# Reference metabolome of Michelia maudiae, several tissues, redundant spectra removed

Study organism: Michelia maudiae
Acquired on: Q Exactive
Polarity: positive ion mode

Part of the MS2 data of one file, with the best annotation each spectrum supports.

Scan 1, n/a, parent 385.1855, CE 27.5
[385.1846 [17%] [precursor] / 223.1331 [79%] [C13H19O3+] / 205.1224 [100%] [C13H17O2+] / 187.1113 [24%] [C13H15O+] / 177.1275 [53%] [C12H17O+] / 175.1118 [68%] [C12H15O+] / 165.0912 [51%] [C10H13O2+] / 163.1118 [54%] [C11H15O+] / 159.1169 [22%] [C12H15+] / 147.0805 [20%] [C10H11O+] / 145.1012 [26%] [C11H13+] / 135.0804 [40%] [C9H11O+] / 127.0392 [14%] [C6H7O3+] / 123.0806 [20%] [C8H11O+] / 121.1013 [17%] [C9H13+] / 119.0858 [28%] [C9H11+] / 107.0859 [18%] [C8H11+] / 105.0703 [17%] [C8H9+] / 97.0289 [18%] [C5H5O2+] / 93.0703 [16%] [C7H9+] / 85.0290 [65%] [C4H5O2+] / 69.0343 [24%] [C4H5O+]]
Result: Ion formula C19H29O8+; adduct and structure open. Confidence 1.00.

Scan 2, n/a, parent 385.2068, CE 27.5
[251.0916 [13%] / 193.0859 [38%] [C11H13O3+] / 187.1329 [100%] [C10H19O3+] / 169.1225 [56%] [C10H17O2+] / 167.0704 [16%] [C9H11O3+] / 161.0598 [53%] [C10H9O2+] / 157.1224 [17%] [C9H17O2+] / 151.1119 [33%] [C10H15O+] / 139.1117 [18%] [C9H15O+] / 133.0648 [29%] [C9H9O+] / 123.1171 [26%] [C9H15+] / 109.1017 [20%] [C8H13+] / 107.0858 [15%] [C8H11+] / 107.0496 [28%] [C7H7O+] / 105.0703 [29%] [C8H9+] / 97.0288 [14%] [C5H5O2+] / 85.0290 [35%] [C4H5O2+] / 81.0706 [66%] [C6H9+] / 79.0550 [13%] [C6H7+] / 73.0292 [13%] [C3H5O2+] / 71.0499 [19%] [C4H7O+] / 69.0343 [12%] [C4H5O+]]
Result: Ion C16H33O10+, likely [M+H]+ of C16H32O10; structure open. Class: Fatty Acyls. Confidence 0.98.

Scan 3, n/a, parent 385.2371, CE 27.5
[367.2267 [59%] [C24H31O3+ (H2O lost)] / 349.2153 [26%] / 281.1537 [20%] [C19H21O2+] / 263.1436 [21%] / 177.0547 [74%] [C10H9O3+] / 159.0440 [50%] [C10H7O2+] / 153.1273 [19%] [C10H17O+] / 147.0439 [100%] [C9H7O2+] / 135.1168 [36%] [C10H15+] / 133.0647 [26%] [C9H9O+] / 131.0492 [26%] [C9H7O+] / 119.0859 [37%] [C9H11+] / 109.1015 [34%] [C8H13+] / 107.0859 [36%] [C8H11+] / 107.0495 [37%] [C7H7O+] / 105.0702 [22%] [C8H9+] / 95.0860 [29%] [C7H11+] / 93.0704 [38%] [C7H9+] / 91.0548 [22%] [C7H7+] / 81.0705 [34%] [C6H9+] / 71.0498 [22%] [C4H7O+] / 56.9656 [26%]]
Result: Ion formula C24H33O4+; adduct and structure open. Confidence 0.98.

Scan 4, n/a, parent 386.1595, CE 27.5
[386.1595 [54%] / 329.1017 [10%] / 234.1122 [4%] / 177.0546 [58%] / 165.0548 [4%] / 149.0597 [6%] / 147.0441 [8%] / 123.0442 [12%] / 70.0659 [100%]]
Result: Not annotated.

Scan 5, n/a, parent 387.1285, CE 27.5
[211.0966 [5%] [C11H15O4+] / 193.0858 [4%] [C11H13O3+] / 167.0703 [100%] [C9H11O3+] / 123.0443 [3%]]
Result: Ion formula C17H23O10+; adduct and structure open. Confidence 0.98.

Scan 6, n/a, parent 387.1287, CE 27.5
[211.0964 [5%] [C11H15O4+] / 193.0859 [4%] [C11H13O3+] / 167.0702 [100%] [C9H11O3+] / 123.0443 [4%]]
Result: Ion formula C17H23O10+; adduct and structure open. Confidence 0.98.

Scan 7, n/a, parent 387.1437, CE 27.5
[387.1437 [35%] [precursor] / 357.1333 [11%] [C20H21O6+ (CH2O lost)] / 191.0702 [6%] [C11H11O3+] / 181.0495 [18%] [C9H9O4+] / 173.0597 [3%] / 167.0704 [12%] [C9H11O3+] / 151.0390 [6%] [C8H7O3+] / 143.0493 [3%] / 137.0597 [100%] [C8H9O2+] / 122.0364 [7%]]
Result: Ion formula C21H23O7+; adduct and structure open. Confidence 1.00.

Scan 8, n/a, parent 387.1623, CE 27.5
[387.1623 [100%] [precursor] / 369.1521 [8%] [C16H26NaO8+ (H2O lost)] / 351.1401 [1%] / 259.0789 [6%] [C9H16NaO7+] / 225.1099 [1%] [C10H18NaO4+] / 207.0989 [1%] [C10H16NaO3+] / 203.0527 [1%] [C6H12NaO6+] / 167.0702 [4%] [C9H11O3+] / 149.0963 [1%] [C10H13O+] / 85.0290 [1%] [C4H5O2+]]
Result: Ion C16H28NaO9+, likely [M+Na]+ of C16H28O9; structure open. Confidence 0.99.
Chance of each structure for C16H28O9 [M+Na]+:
- 0.11 CC1CCC(C(C)(O)COC2OC(CO)C(O)C(O)C2O)C(=O)C1O (in silico)
- 0.89 not listed
